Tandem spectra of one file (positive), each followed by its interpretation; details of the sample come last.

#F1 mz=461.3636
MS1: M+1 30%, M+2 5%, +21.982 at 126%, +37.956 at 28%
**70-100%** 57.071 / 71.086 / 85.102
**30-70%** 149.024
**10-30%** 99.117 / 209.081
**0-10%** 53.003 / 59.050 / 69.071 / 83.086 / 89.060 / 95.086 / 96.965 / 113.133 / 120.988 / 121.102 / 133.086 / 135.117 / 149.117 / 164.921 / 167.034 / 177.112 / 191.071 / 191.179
Ion formula C29H49O4+; adduct and structure open. Likely class: Benzene and substituted derivatives. Retention 466 s. Collision energy 27.5.
Annotated peaks: 57.071: C4H9+; 71.086: C5H11+; 85.102: C6H13+; 99.117: C7H15+; 149.024: C8H5O3+; 167.034: C8H7O4+; 191.071: C11H11O3+; 209.081: C11H13O4+

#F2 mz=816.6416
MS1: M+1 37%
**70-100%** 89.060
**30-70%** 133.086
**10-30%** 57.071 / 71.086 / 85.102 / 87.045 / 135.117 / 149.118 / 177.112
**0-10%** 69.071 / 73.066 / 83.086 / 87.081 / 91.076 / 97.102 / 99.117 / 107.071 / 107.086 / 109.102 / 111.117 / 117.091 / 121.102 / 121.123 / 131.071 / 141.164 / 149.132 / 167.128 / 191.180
C42H90NO13+; most likely C42H86O13 as [M+NH4]+. No structure assigned. Retention 347 s. Collision energy 27.5.
Structure candidates for C42H86O13 [M+NH4]+, most likely first: CCCCCCCCCCCCCCCCCCOCCOCCOCCOCCOCCOCCOCCOCCOCCOCCOCCOCCO (0.49); something else (0.51)
Annotated peaks: 57.071: C4H9+; 69.071: C5H9+; 71.086: C5H11+; 73.066: C4H9O+; 83.086: C6H11+; 85.102: C6H13+; 87.045: C4H7O2+; 87.081: C5H11O+; 89.060: C4H9O2+; 97.102: C7H13+; 107.071: C4H11O3+; 107.086: C8H11+; 111.117: C8H15+; 117.091: C6H13O2+; 133.086: C6H13O3+; 149.118: C7H17O3+; 177.112: C8H17O4+; 191.180: C14H23+

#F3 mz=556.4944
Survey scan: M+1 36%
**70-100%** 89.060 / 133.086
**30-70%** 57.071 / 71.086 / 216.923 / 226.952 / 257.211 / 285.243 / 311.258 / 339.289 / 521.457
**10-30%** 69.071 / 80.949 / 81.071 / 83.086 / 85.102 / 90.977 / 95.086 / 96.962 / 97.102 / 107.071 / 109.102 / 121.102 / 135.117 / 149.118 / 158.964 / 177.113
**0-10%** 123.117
Lipid: DG 30:1 (C33H62O5, [M+NH4]+). Only the total of carbons and double bonds is known. Retention 633 s. Collision energy 27.5.
Annotated peaks: 57.071: C4H9+; 69.071: C5H9+; 71.086: C5H11+; 81.071: C6H9+; 83.086: C6H11+; 85.102: C6H13+; 95.086: C7H11+; 97.102: C7H13+; 107.071: C4H11O3+; 109.102: C8H13+; 149.118: C7H17O3+; 257.211: C15H29O3+; 285.243: C17H33O3+

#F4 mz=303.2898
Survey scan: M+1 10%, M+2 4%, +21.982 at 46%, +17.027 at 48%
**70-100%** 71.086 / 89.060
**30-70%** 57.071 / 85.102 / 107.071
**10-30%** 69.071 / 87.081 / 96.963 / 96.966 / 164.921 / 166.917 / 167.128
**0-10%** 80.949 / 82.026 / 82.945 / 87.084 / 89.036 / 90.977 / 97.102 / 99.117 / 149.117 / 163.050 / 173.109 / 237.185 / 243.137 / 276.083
C18H39O3+; most likely C18H38O3 as [M+H]+. No structure assigned. Retention 285 s. Collision energy 27.5.
Structure candidates for C18H38O3 [M+H]+, most likely first: 2-(2-tetradecoxyethoxy)ethanol, CCCCCCCCCCCCCCOCCOCCO (0.49); something else (0.51)
Annotated peaks: 57.071: C4H9+; 69.071: C5H9+; 71.086: C5H11+; 85.102: C6H13+; 87.081: C5H11O+; 97.102: C7H13+; 99.117: C7H15+; 107.071: C4H11O3+; 149.117: C7H17O3+

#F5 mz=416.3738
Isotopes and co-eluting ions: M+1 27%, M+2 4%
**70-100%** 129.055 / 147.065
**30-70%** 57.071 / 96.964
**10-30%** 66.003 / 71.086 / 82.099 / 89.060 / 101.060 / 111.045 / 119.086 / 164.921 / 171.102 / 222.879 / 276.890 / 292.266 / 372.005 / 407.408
C24H50NO4+; most likely C24H46O4 as [M+NH4]+. No structure assigned. Likely class: Fatty Acyls. Retention 340 s. Collision energy 27.5.
Structure candidates for C24H46O4 [M+NH4]+, most likely first: 1-O-pentadecyl 6-O-propan-2-yl hexanedioate, CCCCCCCCCCCCCCCOC(=O)CCCCC(=O)OC(C)C (0.16); bis(2-ethylheptyl) hexanedioate, CCCCCC(CC)COC(=O)CCCCC(=O)OCC(CC)CCCCC (in silico) (0.03); something else (0.81)
Annotated peaks: 57.071: C4H9+; 71.086: C5H11+; 101.060: C5H9O2+; 111.045: C6H7O2+; 119.086: C9H11+; 129.055: C6H9O3+; 147.065: C6H11O4+; 171.102: C9H15O3+

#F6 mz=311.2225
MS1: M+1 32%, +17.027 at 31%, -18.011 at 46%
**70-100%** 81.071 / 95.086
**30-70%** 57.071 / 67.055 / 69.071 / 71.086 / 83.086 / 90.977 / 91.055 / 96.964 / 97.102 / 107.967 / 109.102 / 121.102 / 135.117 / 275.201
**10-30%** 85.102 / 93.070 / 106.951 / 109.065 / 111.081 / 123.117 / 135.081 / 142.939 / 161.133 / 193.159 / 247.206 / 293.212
Ion formula C18H31O4+; adduct and structure open. Retention 640 s. Collision energy 27.5.
Annotated peaks: 57.071: C4H9+; 67.055: C5H7+; 69.071: C5H9+; 71.086: C5H11+; 81.071: C6H9+; 83.086: C6H11+; 85.102: C6H13+; 91.055: C7H7+; 93.070: C7H9+; 95.086: C7H11+; 97.102: C7H13+; 109.065: C7H9O+; 109.102: C8H13+; 111.081: C7H11O+; 135.081: C9H11O+; 161.133: C12H17+; 193.159: C13H21O+; 293.212: C18H29O3+ (loss of H2O)

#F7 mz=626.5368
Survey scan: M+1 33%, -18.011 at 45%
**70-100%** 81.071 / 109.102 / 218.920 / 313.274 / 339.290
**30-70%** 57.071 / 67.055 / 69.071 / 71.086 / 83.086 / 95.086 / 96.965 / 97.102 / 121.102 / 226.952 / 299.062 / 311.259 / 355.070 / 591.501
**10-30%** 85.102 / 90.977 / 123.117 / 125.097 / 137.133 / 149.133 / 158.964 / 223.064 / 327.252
Ion formula C37H72NO6+; adduct and structure open. Likely class: Glycerolipids. Retention 668 s. Collision energy 27.5.
Annotated peaks: 57.071: C4H9+; 67.055: C5H7+; 69.071: C5H9+; 71.086: C5H11+; 81.071: C6H9+; 83.086: C6H11+; 85.102: C6H13+; 95.086: C7H11+; 97.102: C7H13+; 109.102: C8H13+; 125.097: C8H13O+; 137.133: C10H17+; 149.133: C11H17+; 311.259: C19H35O3+; 313.274: C19H37O3+; 339.290: C21H39O3+; 591.501: C37H67O5+ (loss of H2O + NH3)

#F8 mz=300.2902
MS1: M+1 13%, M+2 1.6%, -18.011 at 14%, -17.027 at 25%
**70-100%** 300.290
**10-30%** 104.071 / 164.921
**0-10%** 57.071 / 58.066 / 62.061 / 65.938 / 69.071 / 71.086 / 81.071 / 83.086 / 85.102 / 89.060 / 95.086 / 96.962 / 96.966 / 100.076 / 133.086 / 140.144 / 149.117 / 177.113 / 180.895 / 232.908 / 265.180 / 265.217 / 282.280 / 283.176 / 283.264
[M+H]+ of NAE 16:0, C18H37NO2 (rule-based lipid annotation). Retention 247 s. Collision energy 27.5.
Annotated peaks: 57.071: C4H9+; 58.066: C3H8N+; 62.061: C2H8NO+; 69.071: C5H9+; 71.086: C5H11+; 81.071: C6H9+; 83.086: C6H11+; 85.102: C6H13+; 95.086: C7H11+; 100.076: C5H10NO+; 104.071: C4H10NO2+; 140.144: C9H18N+; 282.280: C18H36NO+ (loss of H2O); 283.264: C18H35O2+ (loss of NH3); 300.290: C18H38NO2+ precursor

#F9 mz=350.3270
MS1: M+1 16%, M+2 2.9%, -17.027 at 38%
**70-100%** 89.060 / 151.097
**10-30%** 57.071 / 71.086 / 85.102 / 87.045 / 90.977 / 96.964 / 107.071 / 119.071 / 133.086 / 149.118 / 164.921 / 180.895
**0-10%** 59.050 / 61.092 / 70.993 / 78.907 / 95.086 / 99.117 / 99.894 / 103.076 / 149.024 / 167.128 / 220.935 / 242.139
C19H44NO4+; most likely C19H40O4 as [M+NH4]+. No structure assigned. Likely class: Organooxygen compounds. Retention 237 s. Collision energy 27.5.
Structure candidates for C19H40O4 [M+NH4]+, most likely first: 2-[2-(2-tridecoxyethoxy)ethoxy]ethanol, CCCCCCCCCCCCCOCCOCCOCCO (0.48); 2-[2-[2-(11-methyldodecoxy)ethoxy]ethoxy]ethanol, CC(C)CCCCCCCCCCOCCOCCOCCO (0.05); 2-[2-(2-tridecan-2-yloxyethoxy)ethoxy]ethanol, CCCCCCCCCCCC(C)OCCOCCOCCO (0.03); something else (0.44)
Annotated peaks: 57.071: C4H9+; 59.050: C3H7O+; 71.086: C5H11+; 85.102: C6H13+; 87.045: C4H7O2+; 95.086: C7H11+; 99.117: C7H15+; 103.076: C5H11O2+; 107.071: C4H11O3+; 119.071: C5H11O3+; 149.118: C7H17O3+; 151.097: C6H15O4+

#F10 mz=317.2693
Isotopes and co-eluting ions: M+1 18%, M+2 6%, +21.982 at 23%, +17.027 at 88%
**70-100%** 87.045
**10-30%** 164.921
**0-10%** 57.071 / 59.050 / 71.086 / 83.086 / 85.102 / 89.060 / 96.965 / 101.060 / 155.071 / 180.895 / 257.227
C18H37O4+; most likely C18H36O4 as [M+H]+. No structure assigned. Retention 245 s. Collision energy 27.5.
Annotated peaks: 57.071: C4H9+; 71.086: C5H11+; 87.045: C4H7O2+

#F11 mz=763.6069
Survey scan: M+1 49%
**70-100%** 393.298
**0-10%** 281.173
Ion formula C44H84NaO8+; adduct and structure open. Likely class: Fatty Acyls. Retention 343 s. Collision energy 27.5.
Annotated peaks: 393.298: C22H42NaO4+

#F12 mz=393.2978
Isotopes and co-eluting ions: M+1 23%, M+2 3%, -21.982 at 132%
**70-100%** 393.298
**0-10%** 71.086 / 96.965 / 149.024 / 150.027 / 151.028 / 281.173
[M+Na]+, C22H42O4, CCCCC(CC)COC(=O)CCCCC(=O)OCC(CC)CCCC, Di(2-ethylhexyl) adipate [level 2] Possibly an in-source product of F11. Retention 340 s. Collision energy 27.5.
Annotated peaks: 71.086: C5H11+; 281.173: C14H26NaO4+; 393.298: C22H42NaO4+ precursor

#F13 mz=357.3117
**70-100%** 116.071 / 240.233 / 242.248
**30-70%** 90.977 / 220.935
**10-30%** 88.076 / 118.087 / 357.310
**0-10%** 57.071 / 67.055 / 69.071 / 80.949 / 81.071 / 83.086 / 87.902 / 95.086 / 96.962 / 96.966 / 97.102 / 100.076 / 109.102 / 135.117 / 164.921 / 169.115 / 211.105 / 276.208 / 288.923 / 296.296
Ion formula C20H41N2O3+; adduct and structure open. Retention 227 s. Collision energy 27.5.
Annotated peaks: 57.071: C4H9+; 83.086: C6H11+; 88.076: C4H10NO+; 95.086: C7H11+; 97.102: C7H13+; 116.071: C5H10NO2+; 118.087: C5H12NO2+; 240.233: C15H30NO+; 242.248: C15H32NO+; 357.310: C20H41N2O3+ precursor

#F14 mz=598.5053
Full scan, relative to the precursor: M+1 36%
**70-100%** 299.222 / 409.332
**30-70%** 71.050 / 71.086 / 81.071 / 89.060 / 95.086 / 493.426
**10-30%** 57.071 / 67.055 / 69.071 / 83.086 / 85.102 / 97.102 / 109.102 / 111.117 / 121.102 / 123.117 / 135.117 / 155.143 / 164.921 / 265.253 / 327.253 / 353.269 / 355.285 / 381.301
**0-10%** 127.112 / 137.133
[M+NH4]+ of TG 32:1, C35H64O6 (rule-based lipid annotation). Retention 669 s. Collision energy 27.5.
Annotated peaks: 57.071: C4H9+; 67.055: C5H7+; 69.071: C5H9+; 71.050: C4H7O+; 71.086: C5H11+; 81.071: C6H9+; 83.086: C6H11+; 85.102: C6H13+; 95.086: C7H11+; 97.102: C7H13+; 109.102: C8H13+; 111.117: C8H15+; 127.112: C8H15O+; 137.133: C10H17+; 155.143: C10H19O+; 265.253: C18H33O+; 299.222: C17H31O4+; 355.285: C21H39O4+; 381.301: C23H41O4+; 409.332: C25H45O4+; 493.426: C31H57O4+

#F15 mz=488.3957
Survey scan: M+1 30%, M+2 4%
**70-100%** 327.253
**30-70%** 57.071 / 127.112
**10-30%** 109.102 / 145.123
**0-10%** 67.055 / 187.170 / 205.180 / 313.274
Ion formula C27H54NO6+; adduct and structure open. Likely class: Glycerolipids. Retention 402 s. Collision energy 27.5.
Annotated peaks: 57.071: C4H9+; 67.055: C5H7+; 109.102: C8H13+; 127.112: C8H15O+; 145.123: C8H17O2+; 205.180: C11H25O3+; 327.253: C19H35O4+

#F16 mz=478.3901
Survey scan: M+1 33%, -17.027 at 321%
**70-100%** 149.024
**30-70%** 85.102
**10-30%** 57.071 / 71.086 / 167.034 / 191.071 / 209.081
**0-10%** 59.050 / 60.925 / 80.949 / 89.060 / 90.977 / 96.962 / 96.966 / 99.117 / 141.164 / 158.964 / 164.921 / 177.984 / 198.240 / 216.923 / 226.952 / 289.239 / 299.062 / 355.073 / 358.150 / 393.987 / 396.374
C29H52NO4+; most likely C29H48O4 as [M+NH4]+. No structure assigned. Likely class: Benzene and substituted derivatives. Retention 458 s. Collision energy 27.5.
Structure candidates for C29H48O4 [M+NH4]+, most likely first: 1-O-decyl 2-O-undecyl benzene-1,2-dicarboxylate, CCCCCCCCCCCOC(=O)c1ccccc1C(=O)OCCCCCCCCCC (0.10); 2-O-octadecyl 1-O-propyl benzene-1,2-dicarboxylate, CCCCCCCCCCCCCCCCCCOC(=O)c1ccccc1C(=O)OCCC (0.05); something else (0.85)
Annotated peaks: 57.071: C4H9+; 71.086: C5H11+; 85.102: C6H13+; 149.024: C8H5O3+; 167.034: C8H7O4+; 191.071: C11H11O3+; 209.081: C11H13O4+

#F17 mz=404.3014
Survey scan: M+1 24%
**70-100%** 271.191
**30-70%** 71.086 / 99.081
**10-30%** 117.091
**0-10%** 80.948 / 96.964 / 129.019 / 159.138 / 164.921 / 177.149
Ion formula C21H42NO6+; adduct and structure open. Retention 228 s. Collision energy 27.5.
Annotated peaks: 71.086: C5H11+; 99.081: C6H11O+; 117.091: C6H13O2+; 271.191: C15H27O4+

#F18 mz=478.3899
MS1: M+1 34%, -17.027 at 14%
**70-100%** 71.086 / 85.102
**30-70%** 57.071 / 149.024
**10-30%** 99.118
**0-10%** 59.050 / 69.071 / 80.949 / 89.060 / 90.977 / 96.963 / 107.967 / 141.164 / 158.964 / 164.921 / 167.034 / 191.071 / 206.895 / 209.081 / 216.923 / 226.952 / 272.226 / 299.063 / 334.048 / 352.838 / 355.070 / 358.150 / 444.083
Ion formula C29H52NO4+; adduct and structure open. Likely class: Benzene and substituted derivatives. Retention 437 s. Collision energy 27.5.
Annotated peaks: 57.071: C4H9+; 71.086: C5H11+; 85.102: C6H13+; 99.118: C7H15+; 141.164: C10H21+; 149.024: C8H5O3+; 167.034: C8H7O4+; 191.071: C11H11O3+; 209.081: C11H13O4+

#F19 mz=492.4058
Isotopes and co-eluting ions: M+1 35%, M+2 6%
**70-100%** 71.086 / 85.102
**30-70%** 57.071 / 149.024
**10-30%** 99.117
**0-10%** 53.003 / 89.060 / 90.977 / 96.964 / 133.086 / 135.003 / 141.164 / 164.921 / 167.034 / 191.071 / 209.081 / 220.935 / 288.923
C30H54NO4+; most likely C30H50O4 as [M+NH4]+. No structure assigned. Likely class: Benzene and substituted derivatives. Retention 434 s. Collision energy 27.5.
Structure candidates for C30H50O4 [M+NH4]+, most likely first: Diundecyl phthalate, CCCCCCCCCCCOC(=O)c1ccccc1C(=O)OCCCCCCCCCCC (0.15); bis(9-methyldecyl) benzene-1,2-dicarboxylate, CC(C)CCCCCCCCOC(=O)c1ccccc1C(=O)OCCCCCCCCC(C)C (0.11); 1-O-decyl 2-O-dodecyl benzene-1,2-dicarboxylate, CCCCCCCCCCCCOC(=O)c1ccccc1C(=O)OCCCCCCCCCC (0.04); something else (0.70)
Annotated peaks: 57.071: C4H9+; 71.086: C5H11+; 85.102: C6H13+; 99.117: C7H15+; 141.164: C10H21+; 149.024: C8H5O3+; 167.034: C8H7O4+; 191.071: C11H11O3+; 209.081: C11H13O4+

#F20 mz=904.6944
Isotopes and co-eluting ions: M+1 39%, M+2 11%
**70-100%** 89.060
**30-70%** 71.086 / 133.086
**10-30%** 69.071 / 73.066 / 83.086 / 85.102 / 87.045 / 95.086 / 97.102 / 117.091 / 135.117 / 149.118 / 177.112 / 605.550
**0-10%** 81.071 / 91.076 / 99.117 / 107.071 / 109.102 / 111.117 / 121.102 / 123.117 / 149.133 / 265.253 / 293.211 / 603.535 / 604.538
C46H98NO15+; most likely C46H94O15 as [M+NH4]+. No structure assigned. Likely class: Organooxygen compounds. Retention 339 s. Collision energy 27.5.
Structure candidates for C46H94O15 [M+NH4]+, most likely first: CCCCCCCCCCCCCCCCCCOCCOCCOCCOCCOCCOCCOCCOCCOCCOCCOCCOCCOCCOCCO (0.49); something else (0.51)
Annotated peaks: 69.071: C5H9+; 71.086: C5H11+; 73.066: C4H9O+; 81.071: C6H9+; 83.086: C6H11+; 85.102: C6H13+; 87.045: C4H7O2+; 89.060: C4H9O2+; 91.076: C4H11O2+; 95.086: C7H11+; 97.102: C7H13+; 99.117: C7H15+; 107.071: C4H11O3+; 109.102: C8H13+; 111.117: C8H15+; 117.091: C6H13O2+; 133.086: C6H13O3+; 149.118: C7H17O3+; 177.112: C8H17O4+; 265.253: C18H33O+

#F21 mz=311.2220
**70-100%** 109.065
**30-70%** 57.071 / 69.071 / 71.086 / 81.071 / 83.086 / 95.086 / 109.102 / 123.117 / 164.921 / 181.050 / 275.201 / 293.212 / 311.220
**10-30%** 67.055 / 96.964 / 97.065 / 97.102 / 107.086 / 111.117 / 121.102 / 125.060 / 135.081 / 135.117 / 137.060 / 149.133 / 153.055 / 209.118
Ion formula C18H31O4+; adduct and structure open. Retention 176 s. Collision energy 27.5.
Annotated peaks: 57.071: C4H9+; 67.055: C5H7+; 69.071: C5H9+; 71.086: C5H11+; 81.071: C6H9+; 83.086: C6H11+; 95.086: C7H11+; 97.065: C6H9O+; 97.102: C7H13+; 107.086: C8H11+; 109.065: C7H9O+; 109.102: C8H13+; 111.117: C8H15+; 125.060: C7H9O2+; 135.081: C9H11O+; 137.060: C8H9O2+; 149.133: C11H17+; 153.055: C8H9O3+; 209.118: C12H17O3+; 275.201: C18H27O2+ (loss of 2 H2O); 293.212: C18H29O3+ (loss of H2O); 311.220: C18H31O4+ precursor

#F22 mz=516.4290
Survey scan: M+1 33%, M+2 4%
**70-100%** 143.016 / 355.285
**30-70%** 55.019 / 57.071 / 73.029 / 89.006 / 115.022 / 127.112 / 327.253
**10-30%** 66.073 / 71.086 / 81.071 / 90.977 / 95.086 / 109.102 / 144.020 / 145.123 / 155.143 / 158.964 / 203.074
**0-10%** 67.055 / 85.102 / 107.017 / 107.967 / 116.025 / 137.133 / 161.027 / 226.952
Best ion formula, uncertain: C29H58NO6+. Retention 677 s. Collision energy 27.5.
Annotated peaks: 55.019: C3H3O+; 57.071: C4H9+; 67.055: C5H7+; 71.086: C5H11+; 73.029: C3H5O2+; 81.071: C6H9+; 85.102: C6H13+; 95.086: C7H11+; 109.102: C8H13+; 127.112: C8H15O+; 137.133: C10H17+; 145.123: C8H17O2+; 155.143: C10H19O+; 327.253: C19H35O4+; 355.285: C21H39O4+

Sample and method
Source: Homo sapiens
Acquired on: Thermo Q Exactive Orbitrap
Clinical group: healthy
Material: adipose tissue
Extract: hexane phase (neutral lipids)
This injection: extraction phase: HEX; chromatography: Reversed phase; Thermo Accucore C18 (150 x 2.1mm,2.6um)
Project: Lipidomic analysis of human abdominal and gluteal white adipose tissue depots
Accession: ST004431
